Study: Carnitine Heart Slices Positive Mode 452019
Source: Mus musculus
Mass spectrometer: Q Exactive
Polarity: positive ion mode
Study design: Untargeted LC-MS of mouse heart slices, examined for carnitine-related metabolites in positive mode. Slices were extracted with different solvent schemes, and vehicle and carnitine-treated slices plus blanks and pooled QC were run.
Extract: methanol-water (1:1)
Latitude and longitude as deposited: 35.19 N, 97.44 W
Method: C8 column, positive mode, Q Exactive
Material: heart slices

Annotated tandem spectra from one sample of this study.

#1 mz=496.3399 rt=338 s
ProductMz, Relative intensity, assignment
57.071, 11, C4H9+
60.082, 14, C3H10N+
67.055, 7, C5H7+
69.071, 4, C5H9+
71.073, 6, 
71.086, 7, C5H11+
81.070, 8, C6H9+
86.097, 48, C5H12N+
95.086, 7, C7H11+
98.984, 6, H4O4P+
104.107, 87, C5H14NO+
125.000, 25, C2H6O4P+
184.073, 100, C5H15NO4P+
478.330, 6, C24H49NO6P+ loss of H2O
496.340, 24, C24H51NO7P+ (precursor)
Interpretation: Fragments are those of a lysophosphatidylcholine. Mass fits LPC 16:0, C24H50NO7P, as [M+H]+.

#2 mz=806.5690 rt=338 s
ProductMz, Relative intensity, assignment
60.081, 6, C3H10N+
86.097, 34, C5H12N+
125.000, 21, C2H6O4P+
184.073, 100, C5H15NO4P+
185.077, 4, 
Interpretation: [M+H]+ of PC 38:6, C46H80NO8P.

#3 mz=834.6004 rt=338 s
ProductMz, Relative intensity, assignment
60.081, 6, C3H10N+
71.074, 4, 
86.097, 33, C5H12N+
125.000, 22, C2H6O4P+
184.073, 100, C5H15NO4P+
185.077, 5, 
Interpretation: Level 3: PC 40:6 | C48H84NO8P | [M+H]+. Only the total of carbons and double bonds is known.

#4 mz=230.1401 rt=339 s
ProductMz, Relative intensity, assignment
66.034, 2, C4H4N+
82.066, 7, C5H8N+
107.061, 9, C6H7N2+
124.087, 23, C6H10N3+
125.091, 1, 
148.087, 6, C8H10N3+ loss of C4H6N2
149.082, 6, C7H9N4+ loss of C5H7N
172.087, 1, C10H10N3+ loss of C2H6N2
189.113, 3, C10H13N4+ loss of C2H3N
230.140, 100, C12H16N5+ (precursor)
Interpretation: Best ion formula, uncertain: C12H16N5+. Likely class: Diazines.

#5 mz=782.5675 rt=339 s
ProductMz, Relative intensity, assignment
60.082, 6, C3H10N+
71.074, 6, 
86.097, 43, C5H12N+
125.000, 21, 
146.982, 16, C2H5NaO4P+
184.073, 100, 
185.077, 4, 
Interpretation: The ion is C42H82NNaO8P+. Likely class: Glycerophospholipids.
